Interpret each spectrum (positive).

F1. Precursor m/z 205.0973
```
118.065;76 (C8H8N+ loss of C3H5NO2)
132.081;43 (C9H10N+ loss of C2H3NO2)
144.081;118 (C10H10N+ loss of CH3NO2)
145.084;14
146.060;712 (C9H8NO+ loss of C2H5NO)
147.064;86
159.092;78 (C10H11N2+ loss of CH2O2)
160.095;12
170.060;40 (C11H8NO+ loss of H2O + NH3)
188.071;1000 (C11H10NO2+ loss of NH3)
189.074;156
205.097;12 (C11H13N2O2+ (precursor))
```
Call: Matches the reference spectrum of Tryptophan. Formula C11H12N2O2, ion [M+H]+, structure NC(Cc1c[nH]c2ccccc12)C(=O)O. The isomer O=C(O)CNCc1c[nH]c2ccccc12 fits about as well. Belongs to Organoheterocyclic compounds / Indoles and derivatives. RT 0.8 min.

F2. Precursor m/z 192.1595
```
59.049;57 (C3H7O+)
81.070;25 (C6H9+)
98.096;277 (C6H12N+ loss of C3H10O3)
103.021;28
114.091;32 (C6H12NO+ loss of C3H10O2)
116.107;119 (C6H14NO+ loss of C3H8O2)
135.003;57
138.128;22 (C9H16N+ loss of 3 H2O)
146.027;43
156.138;221 (C9H18NO+ loss of 2 H2O)
157.141;24
174.149;785 (C9H20NO2+ loss of H2O)
175.152;104
192.159;1000 (C9H22NO3+ (precursor))
```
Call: Putatively Triisopropanolamine (C9H21NO3, [M+H]+): CC(O)CN(CC(C)O)CC(C)O. RT 0.3 min.

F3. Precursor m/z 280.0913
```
82.945;24
86.096;142 (C5H12N+)
96.922;52
104.107;729 (C5H14NO+ choline)
105.110;44
164.930;12
176.992;12
221.018;1000 (C5H11NaO6P+ from *CCOP(=O)([O-])OCC(O)CO)
222.022;69
280.091;445 (C8H20NNaO6P+ (precursor))
```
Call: [M+Na]+ of C8H20NO6P: Glycero-3-phosphocholine, C[N+](C)(C)CCOP(=O)([O-])OCC(O)CO. Likely class: Glycerophospholipids. (p = 0.98). RT 0.2 min.
Structure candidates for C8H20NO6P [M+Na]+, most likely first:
- 0.98 Glycero-3-phosphocholine, C[N+](C)(C)CCOP(=O)([O-])OCC(O)CO
- 0.02 none of these

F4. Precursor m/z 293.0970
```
60.045;13 (C2H6NO+)
74.060;24 (C3H8NO+)
86.060;52 (C4H8NO+)
88.039;49 (C3H6NO2+)
102.055;23 (C4H8NO2+)
114.055;66 (C5H8NO2+)
120.081;60
132.066;587 (C5H10NO3+)
133.069;39
160.060;1000 (C6H10NO4+ from *CCN(CC(=O)O)CC(=O)O)
161.064;72
166.086;38
247.092;24 (C9H15N2O6+ loss of CH2O2)
293.097;103 (C10H17N2O8+ (precursor))
```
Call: Neutral formula C10H16N2O8 ([M+H]+); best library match EDTA, SMILES O=C(O)CN(CCN(CC(=O)O)CC(=O)O)CC(=O)O. Compound class: Carboxylic acids and derivatives. RT 1.2 min.

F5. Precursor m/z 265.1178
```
83.060;38 (C4H7N2+)
84.044;175 (C4H6NO+)
85.028;33
91.054;138 (C7H7+ benzyl/tropylium)
101.071;40 (C4H9N2O+)
102.055;15 (C4H8NO2+)
129.066;116 (C5H9N2O2+)
130.050;1000 (C5H8NO3+ from *C(CCC(N)=O)C(=O)O)
131.053;59
136.076;145 (C8H10NO+ from *NC(=O)Cc1ccccc1)
137.080;17
147.076;109 (C5H11N2O3+ from *NC(CCC(N)=O)C(=O)O)
248.091;16 (C13H14NO4+ loss of NH3)
265.118;25 (C13H17N2O4+ (precursor))
```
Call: Neutral formula C13H16N2O4 ([M+H]+); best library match Phenylacetylglutamine, SMILES NC(=O)CCC(NC(=O)Cc1ccccc1)C(=O)O. Compound class: Carboxylic acids and derivatives. RT 1.4 min.

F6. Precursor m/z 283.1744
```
55.055;98 (C4H7+)
57.034;302 (C3H5O+)
57.071;148 (C4H9+)
69.070;302 (C5H9+)
71.050;95 (C4H7O+)
71.086;267 (C5H11+)
75.044;209 (C3H7O2+)
81.071;423 (C6H9+)
83.086;203 (C6H11+)
97.102;68 (C7H13+)
99.080;1000 (C6H11O+)
103.040;120 (C4H7O3+)
173.117;231 (C9H17O3+)
191.130;124
```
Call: Likely formula C12H26O7 ([M+H]+, ion C12H27O7+). Likely class: Glycerolipids. (p = 0.99). RT 1.0 min.
Structure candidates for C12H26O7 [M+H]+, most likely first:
- 0.47 CCC(CO)(COCC(O)CO)COCC(O)CO
- 0.04 CCC(CO)(COC(CO)CO)COC(CO)CO (in silico)
- 0.49 none of these

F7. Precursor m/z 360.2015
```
62.061;53 (C2H8NO+)
81.071;52 (C6H9+)
102.091;1000 (C5H12NO+)
103.096;54
116.071;11
123.117;248 (C9H15+)
124.122;31
128.108;17
184.171;15
251.096;12
338.916;12
339.079;11
360.201;377 (C17H30NO7+ (precursor))
```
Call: Likely formula C17H29NO7 ([M+H]+, ion C17H30NO7+). (p = 0.92). RT 1.0 min.
Structure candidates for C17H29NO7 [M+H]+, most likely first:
- 0.13 CC1(C)CC(OC(=O)CC(CC(=O)O)C(=O)O)CC(C)(C)N1CCO (in silico)
- 0.87 none of these

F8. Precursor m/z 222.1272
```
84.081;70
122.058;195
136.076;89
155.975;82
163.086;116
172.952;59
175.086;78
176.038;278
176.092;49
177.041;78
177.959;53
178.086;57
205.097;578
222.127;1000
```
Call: Unassigned. RT 0.5 min.

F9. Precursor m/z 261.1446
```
84.044;339 (C4H6NO+)
85.048;15
86.060;33 (C4H8NO+)
86.096;1000 (C5H12N+)
87.100;65
130.050;146 (C5H8NO3+)
132.102;727 (C6H14NO2+)
133.105;55
142.050;31 (C6H8NO3+)
198.113;161 (C10H16NO3+ loss of CH5NO2)
199.116;24
244.117;142 (C11H18NO5+ loss of NH3)
245.121;24
261.143;124 (C11H21N2O5+ (precursor))
```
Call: Putatively gamma-Glutamylleucine (C11H20N2O5, [M+H]+): CC(C)CC(NC(=O)CCC(N)C(=O)O)C(=O)O Isomers are not excluded. Class: Organic acids and derivatives > Carboxylic acids and derivatives. RT 0.9 min.

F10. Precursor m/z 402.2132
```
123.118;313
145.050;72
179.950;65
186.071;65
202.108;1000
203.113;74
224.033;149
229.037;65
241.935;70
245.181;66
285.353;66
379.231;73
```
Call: Not annotated. RT 1.4 min.

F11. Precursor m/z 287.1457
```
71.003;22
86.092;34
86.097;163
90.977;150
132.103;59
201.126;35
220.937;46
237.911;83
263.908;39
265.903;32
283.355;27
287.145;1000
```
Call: Not annotated. RT 1.7 min.

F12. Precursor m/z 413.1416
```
62.010;16
68.020;17
70.969;18
76.976;18
120.067;153
136.062;1000 (C5H6N5+ protonated adenine)
162.041;793 (C6H4N5O+)
163.045;47
184.075;96
224.117;19
274.042;36
281.098;694
282.106;102
359.695;22
```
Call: Putatively N6-Threonylcarbamoyladenosine (C15H20N6O8, [M+H]+): CC(O)C(NC(=O)Nc1ncnc2c1ncn2C1OC(CO)C(O)C1O)C(=O)O. (Nucleosides, nucleotides, and analogues / Purine nucleosides). RT 1.5 min.

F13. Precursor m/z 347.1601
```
227.117;84 (C14H15N2O+)
228.101;89 (C14H14NO2+)
255.112;245 (C15H15N2O2+ loss of C3H8O3)
256.093;59
273.123;1000 (C15H17N2O3+ loss of C3H6O2)
274.106;162 (C15H16NO4+ loss of C3H7NO)
274.127;141
287.138;155 (C16H19N2O3+ loss of C2H4O2)
288.122;45 (C16H18NO4+ loss of C2H5NO)
315.133;896 (C17H19N2O4+ loss of CH4O)
316.136;212
329.149;232 (C18H21N2O4+ loss of H2O)
330.151;59
347.160;859 (C18H23N2O5+ (precursor))
```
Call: Ion formula C18H23N2O5+; adduct and structure open. (p = 0.99). RT 2.1 min.

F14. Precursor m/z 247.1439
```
60.081;530 (C3H10N+ protonated trimethylamine)
61.084;19
118.065;33 (C8H8N+ from *c1c[nH]c2ccccc12)
144.081;68 (C10H10N+)
146.060;426 (C9H8NO+)
147.064;46
170.060;20 (C11H8NO+ loss of C3H11NO)
188.071;1000 (C11H10NO2+ loss of C3H9N)
189.074;141
247.144;43 (C14H19N2O2+ (precursor))
```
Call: C14H18N2O2, seen as [M+H]+. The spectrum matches Hypaphorine, C[N+](C)(C)C(Cc1c[nH]c2ccccc12)C(=O)[O-] (MSI level 2). (Carboxylic acids and derivatives). RT 1.1 min.

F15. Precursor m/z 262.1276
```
72.081;567 (C4H10N+)
82.945;259
84.081;218 (C5H10N+)
85.028;642 (C4H5O2+)
86.096;531 (C5H12N+)
114.066;283
118.086;370 (C5H12NO2+)
130.050;213 (C5H8NO3+)
130.086;265 (C6H12NO2+)
132.102;431 (C6H14NO2+)
175.031;211
198.112;332 (C10H16NO3+ loss of CH2O2 + H2O)
216.123;1000 (C10H18NO4+ loss of CH2O2)
244.117;870 (C11H18NO5+ loss of H2O)
```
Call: acylcarnitine; CAR 4:1;O2; C11H19NO6; [M+H]+. RT 0.3 min.

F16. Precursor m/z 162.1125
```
60.081;159 (C3H10N+)
69.034;31 (C4H5O+ loss of C3H11NO2)
84.960;153
85.028;57 (C4H5O2+ loss of C3H11NO)
99.044;40 (C5H7O2+ loss of C2H9NO)
102.091;58 (C5H12NO+ loss of C2H4O2)
102.970;37
103.039;244 (C4H7O3+ loss of C3H9N)
117.055;44 (C5H9O3+ loss of C2H7N)
120.044;28
120.981;18
122.058;191
139.982;53
162.112;1000 (C7H16NO3+ (precursor))
```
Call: Ion formula C7H16NO3+; adduct and structure open. (p = 1.00). RT 0.5 min.

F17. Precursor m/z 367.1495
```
130.065;220 (C9H8N+)
132.081;153 (C9H10N+)
144.081;285 (C10H10N+)
146.060;321 (C9H8NO+)
156.081;326 (C11H10N+)
188.071;848 (C11H10NO2+)
202.087;154 (C12H12NO2+)
229.097;1000 (C13H13N2O2+)
230.100;165
258.112;191 (C15H16NO3+)
276.122;221 (C15H18NO4+ loss of C2H5NO3)
331.128;164
332.111;369 (C17H18NO6+ loss of H2O + NH3)
349.139;397
```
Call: C17H22N2O7, [M+H]+: 1-beta-D-Glucopyranosyl-L-tryptophan or an isomer (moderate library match). O1C(CO)C(O)C(O)C(O)C1n1cc(CC(N)C(=O)O)c2ccccc21. (Nucleosides, nucleotides, and analogues / Nucleoside and nucleotide analogues). RT 0.7 min.

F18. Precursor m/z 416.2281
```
81.070;95 (C6H9+)
84.081;69 (C5H10N+)
102.091;59 (C5H12NO+)
115.039;64 (C5H7O3+)
123.117;350 (C9H15+)
124.120;39
145.049;190 (C6H9O4+)
159.065;74 (C7H11O4+)
162.076;40
202.107;1000 (C9H16NO4+)
203.111;100
216.123;304 (C10H18NO4+)
217.126;36
416.228;398 (C20H34NO8+ (precursor))
```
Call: Likely formula C20H33NO8 ([M+H]+, ion C20H34NO8+). (p = 0.94). RT 2.0 min.

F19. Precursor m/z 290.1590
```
60.081;255 (C3H10N+)
85.028;959 (C4H5O2+)
97.029;83 (C5H5O2+)
101.060;173 (C5H9O2+)
111.044;240 (C6H7O2+)
129.055;351 (C6H9O3+)
146.046;92
158.060;155 (C10H8NO+)
160.076;362 (C10H10NO+)
199.089;92
213.075;165 (C10H13O5+ loss of C3H11NO)
231.086;360 (C10H15O6+ loss of C3H9N)
245.091;396
290.159;1000 (C13H24NO6+ (precursor))
```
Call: [M+H]+ of CAR 6:1;O2, C13H23NO6 (rule-based lipid annotation). Only the carbons, unsaturation and extra oxygens of the chain are known. RT 0.5 min.

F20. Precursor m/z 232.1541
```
56.050;109 (C3H6N+)
60.081;87 (C3H10N+)
84.081;39
85.028;1000 (C4H5O2+)
86.032;44
102.055;287 (C4H8NO2+)
140.107;70 (C8H14NO+ loss of C3H8O3)
142.086;114 (C7H12NO2+ loss of C4H10O2)
144.102;32
173.081;192 (C8H13O4+ loss of C3H9N)
186.112;274 (C9H16NO3+ loss of C2H6O)
187.116;28
188.091;38
232.154;399 (C11H22NO4+ (precursor))
```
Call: Lipid: CAR 4:0 (C11H21NO4, [M+H]+). RT 0.5 min.

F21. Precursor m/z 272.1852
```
57.071;22
60.082;129 (C3H10N+)
83.086;111 (C6H11+)
84.960;54
85.028;1000 (C4H5O2+)
86.032;36
192.913;45
204.935;41
213.112;245 (C11H17O4+ loss of C3H9N)
214.117;29
214.919;35
232.931;232
250.942;116
272.185;578 (C14H26NO4+ (precursor))
```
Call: acylcarnitine; CAR 7:1; C14H25NO4; [M+H]+. RT 2.1 min.

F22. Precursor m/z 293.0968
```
74.060;30
86.060;56 (C4H8NO+)
86.096;60
88.039;83 (C3H6NO2+)
114.055;72 (C5H8NO2+)
132.065;628 (C5H10NO3+)
132.102;54 (C6H14NO2+)
133.069;39
160.060;1000 (C6H10NO4+ from *CCN(CC(=O)O)CC(=O)O)
161.064;76
230.138;132
258.133;113
276.143;217
293.097;93 (C10H17N2O8+ (precursor))
```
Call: [M+H]+ of EDTA (C10H16N2O8); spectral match. O=C(O)CN(CCN(CC(=O)O)CC(=O)O)CC(=O)O. Belongs to Carboxylic acids and derivatives. RT 0.3 min.

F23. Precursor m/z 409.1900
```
132.082;10
144.081;23
146.060;168 (C9H8NO+)
147.063;18
159.091;25
188.071;1000 (C11H10NO2+)
189.074;137
205.097;305 (C11H13N2O2+)
206.101;44
249.060;24
```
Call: Ion formula C22H25N4O4+; adduct and structure open. Likely class: Indoles and derivatives. (p = 0.99). RT 0.7 min.
Structure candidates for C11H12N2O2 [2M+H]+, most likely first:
- 0.30 Tryptophan, NC(Cc1c[nH]c2ccccc12)C(=O)O
- 0.70 none of these

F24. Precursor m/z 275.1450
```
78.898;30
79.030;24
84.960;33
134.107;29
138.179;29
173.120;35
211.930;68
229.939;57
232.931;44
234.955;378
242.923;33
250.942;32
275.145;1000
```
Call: No annotation. RT 1.6 min.

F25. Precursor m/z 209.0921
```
74.024;156 (C2H4NO2+)
94.065;1000 (C6H8N+ from *c1ccccc1N)
95.068;81
99.008;131 (C4H3O3+)
118.065;122 (C8H8N+ loss of C2H5NO3)
120.044;237 (C7H6NO+ from *C(=O)c1ccccc1N)
136.076;428 (C8H10NO+ from *CC(=O)c1ccccc1N)
146.060;653 (C9H8NO+ loss of CH5NO2)
150.055;308 (C8H8NO2+ loss of C2H5NO)
163.086;84 (C9H11N2O+ loss of CH2O2)
164.070;92 (C9H10NO2+ loss of CH3NO)
174.055;396 (C10H8NO2+ loss of H2O + NH3)
192.065;597 (C10H10NO3+ loss of NH3)
193.069;95
```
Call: [M+H]+, C10H12N2O3, OC(=O)C(N)CC(=O)c1ccccc1N, Kynurenine [level 2]. Compound class: Organooxygen compounds. RT 0.4 min.

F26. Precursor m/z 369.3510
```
69.071;247 (C5H9+)
71.086;204 (C5H11+)
81.071;337 (C6H9+)
83.086;264 (C6H11+)
95.086;473 (C7H11+)
109.103;553
121.103;257
123.118;211 (C9H15+)
133.102;155
135.117;553 (C10H15+)
147.117;885 (C11H15+)
161.133;684 (C12H17+)
175.150;311
369.352;1000 (C27H45+ (precursor))
```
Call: Ion formula C27H45+; adduct and structure open. Likely class: Steroids and steroid derivatives. (p = 1.00). RT 1.0 min.

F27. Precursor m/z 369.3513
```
81.070;389 (C6H9+)
83.086;170 (C6H11+)
95.085;473 (C7H11+)
97.102;210 (C7H13+)
107.086;246 (C8H11+)
109.101;526 (C8H13+)
119.086;127 (C9H11+)
135.117;434 (C10H15+)
147.117;869 (C11H15+)
161.132;547 (C12H17+)
175.151;271
215.182;120
243.212;125 (C18H27+)
369.350;1000 (C27H45+ (precursor))
```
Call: Ion formula C27H45+; adduct and structure open. Likely class: Steroids and steroid derivatives. (p = 1.00). RT 0.0 min.

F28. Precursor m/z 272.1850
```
58.066;1000 (C3H8N+)
59.069;45
74.061;46 (C3H8NO+)
81.071;72 (C6H9+)
84.082;70 (C5H10N+)
84.960;56
115.040;76
123.117;277 (C9H15+)
128.952;55
140.145;70
146.963;41
232.932;81
250.941;57
272.185;963 (C14H26NO4+ (precursor))
```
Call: Likely formula C14H25NO4 ([M+H]+, ion C14H26NO4+). Likely class: Fatty Acyls. (p = 0.94). RT 1.7 min.
Structure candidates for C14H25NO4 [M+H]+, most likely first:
- 0.25 COC(=O)CCC(=O)OC1CC(C)(C)NC(C)(C)C1
- 0.23 CC1(C)CC(OC(=O)CCCC(=O)O)CC(C)(C)N1
- 0.04 CC(CC(=O)OC1CC(C)(C)NC(C)(C)C1)C(=O)O
- 0.48 none of these

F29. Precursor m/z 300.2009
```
70.066;33
87.045;26
89.060;1000 (C4H9O2+ from *CCOCCO)
102.092;33
112.100;59
123.118;37
133.086;564 (C6H13O3+ from *CCOCCOCCO)
177.114;169
178.118;31
237.911;32
278.902;25
283.174;427 (C12H27O7+ loss of NH3)
284.179;35
296.236;31
```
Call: [M+NH4]+ of C12H26O7: Hexaethylene glycol, OCCOCCOCCOCCOCCOCCO. Likely class: Organooxygen compounds. (p = 0.93). RT 1.5 min.
Structure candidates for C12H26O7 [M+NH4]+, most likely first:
- 0.93 Hexaethylene glycol, OCCOCCOCCOCCOCCOCCO
- 0.07 none of these

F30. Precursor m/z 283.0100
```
117.057;206 (C8H7N+•)
143.073;215 (C10H9N+•)
158.084;53
209.994;35
223.949;44
223.970;901 (C9H7BrNO+ loss of C2H5NO)
224.974;99
225.968;637
237.002;70 (C10H10BrN2+ loss of CH2O2)
239.003;38
265.953;49
265.980;1000 (C11H9BrNO2+ loss of NH3)
266.984;146
267.978;718
```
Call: Likely formula C11H11BrN2O2 ([M+H]+, ion C11H12BrN2O2+). Likely class: Indoles and derivatives. (p = 0.96). RT 2.1 min.
Structure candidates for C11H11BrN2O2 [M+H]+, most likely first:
- 0.22 5-Bromo-tryptophan, NC(Cc1c[nH]c2ccc(Br)cc12)C(=O)O
- 0.21 2-amino-3-(6-bromo-1H-indol-3-yl)propanoic acid, NC(Cc1c[nH]c2cc(Br)ccc12)C(=O)O
- 0.57 none of these

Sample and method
Organism: Homo sapiens
Mass spectrometer: Q Exactive
Preparation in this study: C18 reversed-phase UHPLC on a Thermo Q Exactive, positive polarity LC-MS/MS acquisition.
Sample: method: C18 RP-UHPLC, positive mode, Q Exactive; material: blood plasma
Dataset: ONR HumanStudy
Tags: Sleep
Repository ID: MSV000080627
